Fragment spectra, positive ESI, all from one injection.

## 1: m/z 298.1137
{95.052 102 | 100.070 64 | 108.043 106 C4H4N4+• | 110.032 84 | 119.048 104 C6H5N3+• | 123.046 63 | 135.007 59 | 136.075 309 C8H10NO+ | 137.080 66 | 149.044 355 C5H9O5+ | 159.091 65 C10H11N2+ | 164.034 63 C8H6NO3+ | 165.040 78 C6H5N4O2+ | 166.073 999 C8H10N2O2+• | 167.067 182 | 168.036 61 | 168.077 59 | 173.052 77}
Result: The ion is C11H16N5O5+. Confidence 1.00. Eluted at 1.0 min.

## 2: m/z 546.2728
{85.028 377 C4H5O2+ | 110.073 33 | 123.043 521 C7H7O2+ | 124.044 41 | 137.059 51 C8H9O2+ | 144.101 79 C7H14NO2+ | 147.041 34 | 163.072 102 | 201.099 33 | 277.215 149 C18H29O2+ | 305.210 872 C19H29O3+ | 306.208 135 C15H32NO3S+ | 323.228 44 | 407.241 194 C23H35O6+ | 408.247 37 | 466.315 999 C26H44NO6+ | 467.320 362 | 468.323 60}
Result: Likely formula C26H43NO9S ([M+H]+, ion C26H44NO9S+). Confidence 0.91. Eluted at 5.2 min.
Candidates for C26H43NO9S [M+H]+, with the chance of each: 0.22 C[N+](C)(C)CC(CC(=O)[O-])OC(=O)CCCCCCCCCCCCc1cc(O)cc(OS(=O)(=O)O)c1 (in silico) | 0.78 none of these

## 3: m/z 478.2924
{79.056 64 | 95.086 106 C7H11+ | 97.063 77 | 98.985 56 H4O4P+ | 104.104 135 | 119.083 57 | 125.000 213 C2H6O4P+ | 133.103 74 | 149.131 162 C11H17+ | 155.008 66 | 161.132 69 C12H17+ | 184.075 251 C12H10NO+ | 263.231 72 | 306.277 220 | 308.293 814 C20H38NO+ | 309.262 53 | 337.273 999 C21H37O3+ | 338.276 266}
Result: The ion is C23H45NO7P+. Class: Glycerophospholipids. Confidence 0.98. Eluted at 6.4 min.

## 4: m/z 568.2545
{107.009 59 | 124.117 35 | 155.100 40 | 177.055 49 | 183.114 40 | 184.878 35 | 192.079 48 | 199.152 56 | 293.185 41 | 329.175 41 C15H30NaO4S+ | 332.287 41 | 340.191 36 | 345.204 163 C19H30NaO4+ | 389.228 37 | 429.225 999 | 430.227 211 | 431.235 43 | 566.352 64}
Result: Likely formula C26H43NO9S ([M+Na]+, ion C26H43NNaO9S+). This ion alone may not settle the call. Confidence 0.90. Eluted at 5.2 min.

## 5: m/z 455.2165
{110.072 47 | 117.032 75 | 145.028 614 C9H5O2+ | 146.030 28 | 149.059 43 C9H9O2+ | 177.054 999 C10H9O3+ | 178.058 183 | 179.059 25 | 279.167 37}
Result: Likely formula C25H30N2O6 ([M+H]+, ion C25H31N2O6+). Confidence 0.97. Eluted at 4.5 min.
Candidates for C25H30N2O6 [M+H]+, with the chance of each: 0.21 COc1cc(C=CC(=O)NCCCCCNC(=O)C=Cc2ccc(O)c(OC)c2)ccc1O (in silico) | 0.79 none of these

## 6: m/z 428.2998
{85.028 999 C4H5O2+ | 107.085 278 C8H11+ | 109.102 193 C8H13+ | 119.084 165 | 121.101 445 C9H13+ | 133.102 364 C10H13+ | 135.117 224 C10H15+ | 137.096 498 C9H13O+ | 144.102 452 C7H14NO2+ | 145.100 167 | 147.114 249 | 149.095 149 C10H13O+ | 203.179 148 C15H23+ | 213.163 302 C16H21+ | 221.192 167 | 231.174 151 C16H23O+ | 249.184 619 C16H25O2+ | 428.301 535 C23H42NO6+ (precursor)}
Result: [M+H]+ of CAR 16:2;O2, C23H41NO6 (rule-based lipid annotation). Eluted at 5.4 min.

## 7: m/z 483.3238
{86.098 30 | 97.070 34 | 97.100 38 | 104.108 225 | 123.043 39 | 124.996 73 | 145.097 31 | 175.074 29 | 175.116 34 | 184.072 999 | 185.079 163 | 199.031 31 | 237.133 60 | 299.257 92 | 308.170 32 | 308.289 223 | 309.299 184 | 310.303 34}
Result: No confident match or formula. Eluted at 6.4 min.

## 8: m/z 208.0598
{89.039 262 C7H5+ | 90.042 41 | 92.050 116 C6H6N+ | 106.067 48 | 107.050 123 | 108.050 32 | 110.055 29 | 116.050 999 C8H6N+ | 117.054 94 | 120.044 20 | 133.052 49 | 134.059 456 C8H8NO+ | 135.064 29 | 144.044 907 C9H6NO+ | 145.049 57 | 148.038 77 | 162.055 633 C9H8NO2+ | 163.059 52}
Result: Likely formula C10H9NO4 ([M+H]+, ion C10H10NO4+). Confidence 0.97. Eluted at 2.8 min.
Candidates for C10H9NO4 [M+H]+, with the chance of each: 0.14 2-(7-hydroxy-2-oxo-1,3-dihydroindol-3-yl)acetic acid, O=C(O)CC1C(=O)Nc2c(O)cccc21 | 0.05 2-(6-hydroxy-2-oxo-1,3-dihydroindol-3-yl)acetic acid, O=C(O)CC1C(=O)Nc2cc(O)ccc21 | 0.03 2-(5-hydroxy-2-oxo-1,3-dihydroindol-3-yl)acetic acid, O=C(O)CC1C(=O)Nc2ccc(O)cc21 (in silico) | 0.78 none of these

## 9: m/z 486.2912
{86.095 74 | 120.080 43 C8H10N+ | 127.044 36 | 136.076 92 C8H10NO+ | 139.085 52 | 157.098 177 | 157.133 173 C8H17N2O+ | 159.072 37 | 162.057 40 | 167.119 57 C9H15N2O+ | 169.133 40 | 185.091 140 C6H11N5O2+• | 185.127 229 | 215.138 999 C10H19N2O3+ | 216.143 91 | 272.158 38 | 284.160 74 C13H22N3O4+ | 302.169 108}
Result: Likely formula C22H39N5O7 ([M+H]+, ion C22H40N5O7+). Confidence 0.96. Eluted at 3.1 min.
Candidates for C22H39N5O7 [M+H]+, with the chance of each: 0.09 CC(C)CC(N)C(=O)NC(C)C(=O)NC(CO)C(=O)N1CCCC1C(=O)NC(C(=O)O)C(C)C (in silico) | 0.03 CC(C)CC(NC(=O)C(C)N)C(=O)NC(CO)C(=O)N1CCCC1C(=O)NC(C(=O)O)C(C)C (in silico) | 0.88 none of these

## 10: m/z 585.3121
{126.055 156 C6H8NO2+ | 195.109 199 C5H15N4O4+ | 212.126 383 C9H16N4O2+• | 213.123 720 C10H17N2O3+ | 214.122 185 C14H16NO+ | 230.137 878 | 248.152 296 C14H20N2O2+• | 261.164 183 C20H21+ | 289.150 170 C11H21N4O5+ | 291.167 350 | 309.181 850 C16H25N2O4+ | 310.174 999 C15H24N3O4+ | 311.178 371 | 337.173 150 | 355.182 404 C12H27N4O8+ | 531.277 223 C24H41N3O10+• | 549.289 249 C27H41N4O8+ | 550.298 228 C27H42N4O8+•}
Result: Likely formula C27H44N4O10 ([M+H]+, ion C27H45N4O10+). Confidence 0.92. Eluted at 2.9 min.
Candidates for C27H44N4O10 [M+H]+, with the chance of each: 0.15 CC(C)CC(NCC(=O)C(O)C(O)C(O)CO)C(=O)N1CCCC1C(=O)N1CCCC1C(=O)N1CCCC1C(=O)O (in silico) | 0.05 CCC(C)C(NCC(=O)C(O)C(O)C(O)CO)C(=O)N1CCCC1C(=O)N1CCCC1C(=O)N1CCCC1C(=O)O (in silico) | 0.80 none of these

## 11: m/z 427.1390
{97.026 40 | 98.060 122 C5H8NO+ | 99.058 31 | 120.082 36 | 134.026 38 | 136.062 999 C5H6N5+ | 137.066 54 | 144.065 379 C6H10NO3+ | 145.070 58 | 148.041 38 | 158.088 33 | 164.047 30 | 186.058 37 | 196.066 31 | 210.081 30 | 221.129 43 C12H17N2O2+ | 223.109 36 | 389.167 35}
Result: Likely formula C16H22N6O6S ([M+H]+, ion C16H23N6O6S+). Confidence 0.92. Eluted at 2.5 min.
Candidates for C16H22N6O6S [M+H]+, with the chance of each: 0.21 CC(=O)NC(CCSCC1OC(n2cnc3c(N)ncnc32)C(O)C1O)C(=O)O (in silico) | 0.79 none of these

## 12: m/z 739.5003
{86.097 391 C5H12N+ | 116.071 522 C5H10NO2+ | 117.076 77 | 120.081 672 C8H10N+ | 177.115 46 | 233.160 149 C9H21N4O3+ | 261.160 307 C15H21N2O2+ | 263.138 999 C14H19N2O3+ | 263.238 44 | 264.141 227 | 306.271 45 | 336.283 60 | 346.274 105 C22H36NO2+ | 364.286 120 C25H36N2+• | 459.359 650 C28H47N2O3+ | 460.362 227 | 477.369 79 C28H49N2O4+ | 624.425 47 C38H58NO6+}
Result: Likely formula C42H66N4O7 ([M+H]+, ion C42H67N4O7+). Class: Carboxylic acids and derivatives. Confidence 0.98. Eluted at 8.0 min.

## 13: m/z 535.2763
{112.076 237 C6H10NO+ | 116.070 739 C5H10NO2+ | 120.081 801 C8H10N+ | 130.086 151 C6H12NO2+ | 132.066 815 C5H10NO3+ | 177.053 127 C8H7N3O2+• | 225.159 999 C12H21N2O2+ | 226.160 242 | 227.137 121 | 228.046 167 C4H10N3O8+ | 243.138 186 C16H19O2+ | 243.169 245 C12H23N2O3+ | 245.148 974 | 246.150 162 | 253.153 406 | 263.139 900 C14H19N2O3+ | 264.144 147 | 273.144 370 C12H21N2O5+}
Result: Likely formula C26H38N4O8 ([M+H]+, ion C26H39N4O8+). Confidence 0.91. Eluted at 3.7 min.

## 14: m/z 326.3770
{114.113 20 | 132.987 20 | 184.203 149 | 186.221 917 C12H28N+ | 187.224 222 | 326.377 999 C22H48N+ (precursor)}
Result: The ion is C22H48N+. Confidence 1.00. Eluted at 11.0 min.

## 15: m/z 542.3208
{84.083 49 | 86.095 71 C5H12N+ | 97.099 51 | 104.107 903 C5H14NO+ | 105.068 53 | 124.996 95 | 133.099 69 | 137.131 54 | 146.980 590 | 147.982 47 | 164.984 51 | 181.023 43 C3H11NaO5P+ | 184.072 984 | 185.077 42 | 337.274 212 C21H37O3+ | 483.246 999 C23H41NaO7P+ | 484.246 260 | 485.249 89}
Result: The ion is C26H50NNaO7P+. Confidence 0.97. Eluted at 6.5 min.

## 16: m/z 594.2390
{126.023 290 C2H8NO3S+ | 188.091 200 C8H14NO4+ | 208.065 345 | 227.144 267 | 229.158 111 C16H21O+ | 235.149 127 | 253.159 110 C18H21O+ | 317.227 169 C24H29+ | 335.237 999 C24H31O+ | 336.241 261 | 337.247 100 | 353.246 175 C24H33O2+ | 379.172 91 C24H27O2S+ | 460.250 430 C23H40O7S+• | 461.259 186 | 462.261 95 | 478.259 544 | 479.266 111 C23H43O8S+}
Result: The ion is C26H44NO10S2+. Confidence 0.99. Eluted at 4.0 min.

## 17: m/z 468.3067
{93.046 39 | 95.061 50 C5H7N2+ | 109.100 54 C8H13+ | 110.071 999 C5H8N3+ | 111.075 85 | 112.087 27 | 139.051 39 | 149.132 34 | 156.076 808 C6H10N3O2+ | 157.078 83 | 171.117 33 | 241.192 28 | 277.213 46 C13H29N2O4+ | 404.286 35 | 422.302 213 C23H40N3O4+ | 423.294 50 | 424.308 51 | 468.307 507 C24H42N3O6+ (precursor)}
Result: Likely formula C24H41N3O6 ([M+H]+, ion C24H42N3O6+). Class: Carboxylic acids and derivatives. Confidence 0.92. Eluted at 4.5 min.

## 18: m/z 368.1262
{87.027 134 C4H7S+ | 91.054 248 C7H7+ | 106.066 999 C7H8N+ | 114.039 612 | 118.066 154 | 128.053 681 C6H10NS+ | 130.064 150 | 132.081 174 C9H10N+ | 144.079 136 | 146.059 374 C9H8NO+ | 147.091 320 C9H11N2+ | 158.061 137 | 160.042 894 C6H10NO2S+ | 162.052 174 | 174.058 517 C7H12NO2S+ | 175.085 225 | 189.067 555 | 216.085 258 C9H14NO5+}
Result: Likely formula C16H21N3O5S ([M+H]+, ion C16H22N3O5S+). Confidence 0.93. Eluted at 2.5 min.
Candidates for C16H21N3O5S [M+H]+, with the chance of each: 0.48 CC1(C)SC(C(NC(=O)C(N)c2ccccc2)C(=O)O)NC1C(=O)O | 0.52 none of these

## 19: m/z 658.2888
{126.022 279 | 151.075 999 C9H11O2+ | 175.071 141 C6H11N2O4+ | 177.052 170 | 177.092 138 C8H14FO3+ | 191.107 739 | 205.121 270 | 207.173 168 | 217.082 98 | 219.175 141 C12H24FO2+ | 229.153 122 | 250.108 107 | 276.127 132 | 318.167 145 | 332.191 308 | 344.190 214 | 357.243 116 | 482.251 161}
Result: Level 4: C33H36FN9O5 | [M+H]+. Eluted at 4.8 min.

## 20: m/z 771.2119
{147.045 43 C9H7O2+ | 175.040 119 C10H7O3+ | 177.053 38 | 207.064 999 C11H11O4+ | 208.067 123 | 249.077 78 | 283.054 52 | 313.070 78 C17H13O6+ | 337.068 59 | 367.077 49 | 369.109 86 | 409.094 51 | 633.158 46 C33H29O13+ | 651.171 41 C33H31O14+ | 652.162 40 | 681.182 43 C34H33O15+ | 705.176 40 | 753.198 48}
Result: The ion is C37H39O18+. Confidence 1.00. Eluted at 3.7 min.

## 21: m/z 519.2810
{86.096 68 C5H12N+ | 98.062 52 | 116.070 572 C5H10NO2+ | 117.072 25 | 120.081 469 C8H10N+ | 121.085 44 | 143.081 29 | 145.030 47 | 177.051 67 C5H9N2O5+ | 183.150 85 | 211.143 999 C11H19N2O2+ | 212.144 116 | 229.154 346 C11H21N2O3+ | 230.156 48 | 239.137 294 | 257.148 120 | 263.137 335 | 264.138 56}
Result: The ion is C26H39N4O7+. Confidence 0.91. Eluted at 3.7 min.

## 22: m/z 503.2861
{112.113 141 C7H14N+ | 116.071 113 C5H10NO2+ | 120.081 274 C8H10N+ | 126.131 72 | 127.088 49 | 134.091 39 | 141.141 39 | 169.133 364 C9H17N2O+ | 170.137 41 | 177.053 67 | 197.130 34 | 213.159 999 C11H21N2O2+ | 214.161 184 | 231.112 65 C13H15N2O2+ | 241.154 242 C12H21N2O3+ | 259.180 44 C16H23N2O+ | 263.138 227 C14H19N2O3+ | 264.138 44 C18H18NO+}
Result: The ion is C26H39N4O6+. Confidence 0.96. Eluted at 4.2 min.

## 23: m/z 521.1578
{117.033 49 C8H5O+ | 145.027 351 | 146.057 30 | 149.062 66 C6H13O2S+ | 150.056 27 | 161.100 21 | 177.054 999 C10H9O3+ | 178.058 116 | 189.161 21 | 211.145 25 | 229.159 21 | 248.125 39 | 257.009 36 | 265.147 28}
Result: The ion is C24H29N2O9S+. Class: Cinnamic acids and derivatives. Confidence 0.99. Eluted at 4.0 min.

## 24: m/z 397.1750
{91.054 106 C7H7+ | 119.049 81 C8H7O+ | 126.020 90 | 135.042 88 | 145.027 121 C9H5O2+ | 147.043 999 C9H7O2+ | 147.081 69 C10H11O+ | 148.050 114 | 149.052 51 | 157.099 78 | 163.039 438 C9H7O3+ | 169.106 58 | 179.083 51 | 218.118 107 | 219.117 53 | 225.127 58 C16H17O+ | 251.139 102 C13H19N2O3+ | 272.175 62}
Result: Likely formula C22H24N2O5 ([M+H]+, ion C22H25N2O5+). Class: Cinnamic acids and derivatives. Confidence 0.91. Eluted at 4.1 min.
Candidates for C22H24N2O5 [M+H]+, with the chance of each: 0.39 O=C(C=Cc1ccc(O)cc1)NCCCCNC(=O)C=Cc1ccc(O)c(O)c1 | 0.61 none of these

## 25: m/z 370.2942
{83.050 65 | 85.029 999 C4H5O2+ | 86.032 46 | 93.072 48 | 95.086 118 C7H11+ | 97.058 46 | 135.117 163 C10H15+ | 138.949 49 | 144.100 135 | 149.132 86 C11H17+ | 157.053 75 | 191.174 53 | 192.180 45 | 209.192 100 | 312.226 46 | 323.280 56 | 351.318 49 | 370.296 192 C21H40NO4+ (precursor)}
Result: The ion is C21H40NO4+. Confidence 0.99. Eluted at 6.7 min.

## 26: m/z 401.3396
{95.084 75 | 105.068 56 | 107.083 87 | 109.065 126 C7H9O+ | 117.067 40 | 121.101 64 C9H13+ | 131.083 45 | 133.101 45 C10H13+ | 135.084 36 | 137.060 999 C8H9O2+ | 138.063 90 | 147.117 47 C11H15+ | 149.095 95 C10H13O+ | 163.075 99 C10H11O2+ | 177.090 232 C11H13O2+ | 191.106 99 C12H15O2+ | 201.164 45 C15H21+ | 215.181 40}
Result: The ion is C27H45O2+. Confidence 0.99. Eluted at 7.1 min.
Candidates for C27H44O2 [M+H]+, with the chance of each: 0.30 CC(=CCCC1(C)CCc2cc(O)cc(C)c2O1)CCCC(C)CCCC(C)C | 0.70 none of these

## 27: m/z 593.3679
{95.015 103 | 97.064 160 C6H9O+ | 141.018 432 C6H5O4+ | 145.097 114 | 159.029 89 C6H7O5+ | 159.118 106 | 175.110 88 | 177.128 293 C12H17O+ | 189.164 99 C14H21+ | 223.205 124 C15H27O+ | 255.209 92 | 271.203 110 | 381.316 413 C27H41O+ | 382.314 158 | 399.324 999 C27H43O2+ | 400.325 313 | 417.336 742 C27H45O3+ | 418.338 407}
Result: Likely formula C33H52O9 ([M+H]+, ion C33H53O9+). Confidence 0.93. Eluted at 5.8 min.

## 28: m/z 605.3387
{116.071 313 C5H10NO2+ | 187.140 406 | 215.136 624 | 218.103 562 | 229.154 827 C11H21N2O3+ | 236.114 476 C12H16N2O3+• | 265.154 532 C14H21N2O3+ | 279.133 443 C14H19N2O4+ | 293.148 439 C15H21N2O4+ | 295.163 999 | 297.145 468 C14H21N2O5+ | 313.176 908 C15H25N2O5+ | 323.159 810 C16H23N2O5+ | 331.183 787 | 341.167 905 C11H25N4O8+ | 359.181 360 C16H27N2O7+ | 406.230 341 | 436.246 324 C24H36O7+•}
Result: Likely formula C27H48N4O11 ([M+H]+, ion C27H49N4O11+). Class: Carboxylic acids and derivatives. Confidence 0.90. Eluted at 3.4 min.

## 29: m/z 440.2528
{107.050 148 C7H7O+ | 116.072 355 | 147.043 921 C9H7O2+ | 148.047 121 | 177.057 83 | 184.069 87 | 197.126 154 | 201.066 83 C11H9N2O2+ | 204.106 222 | 206.116 999 C12H16NO2+ | 259.177 81 | 265.096 90 C16H13N2O2+ | 277.193 143 | 294.217 247 C16H28N3O2+ | 304.198 84 | 323.094 86 | 324.100 89 | 389.099 85}
Result: Likely formula C25H33N3O4 ([M+H]+, ion C25H34N3O4+). Confidence 0.92. Eluted at 3.6 min.
Candidates for C25H33N3O4 [M+H]+, with the chance of each: 0.19 O=C(C=Cc1ccc(O)cc1)NCCCCNCCCNC(=O)CCc1ccc(O)cc1 (in silico) | 0.81 none of these

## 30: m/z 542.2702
{156.064 260 | 184.058 415 | 187.142 439 | 200.091 735 C9H14NO4+ | 211.140 269 | 218.103 718 C9H16NO5+ | 231.107 271 | 236.112 581 C9H18NO6+ | 251.137 401 | 265.154 999 C14H21N2O3+ | 267.164 268 | 269.147 278 | 279.134 261 C14H19N2O4+ | 279.169 468 C15H23N2O3+ | 293.144 274 | 295.163 831 | 313.173 418 | 331.184 243}
Result: Likely formula C25H39N3O10 ([M+H]+, ion C25H40N3O10+). Class: Carboxylic acids and derivatives. Confidence 0.91. Eluted at 3.4 min.
Candidates for C25H39N3O10 [M+H]+, with the chance of each: 0.18 CC(C)CC(NC(=O)C(NCC(=O)C(O)C(O)C(O)CO)C(C)O)C(=O)NC(Cc1ccccc1)C(=O)O (in silico) | 0.03 CCC(C)C(NC(=O)C(NCC(=O)C(O)C(O)C(O)CO)C(C)O)C(=O)NC(Cc1ccccc1)C(=O)O (in silico) | 0.79 none of these

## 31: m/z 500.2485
{110.071 43 | 113.024 45 C5H5O3+ | 123.080 40 C8H11O+ | 141.016 211 | 151.076 999 C9H11O2+ | 151.109 53 | 152.079 164 | 175.076 100 C11H11O2+ | 177.090 45 C11H13O2+ | 189.091 53 C12H13O2+ | 191.107 353 C12H15O2+ | 192.110 43 | 203.100 50 | 217.084 69 | 261.185 86 C17H25O2+ | 271.170 205 C18H23O2+ | 289.178 227 C18H25O3+ | 290.185 56}
Result: Likely formula C24H34O10 ([M+NH4]+, ion C24H38NO10+). Confidence 0.94. Eluted at 4.8 min.

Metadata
Sample origin: Mus musculus
Instrument: maXis
Sample metadata: method: C18 reverse phase, ESI positive, maXis Impact HD; treatment: gavage of phenylalanocholic, leucocholic and tyrosocholic acid mix; background: antibiotic treated (ampicillin, vancomycin, neomycin, metronidazole); health: healthy; extract: methanol-water (7:3); material: feces
Project: Antibiotic Mice All Tissue
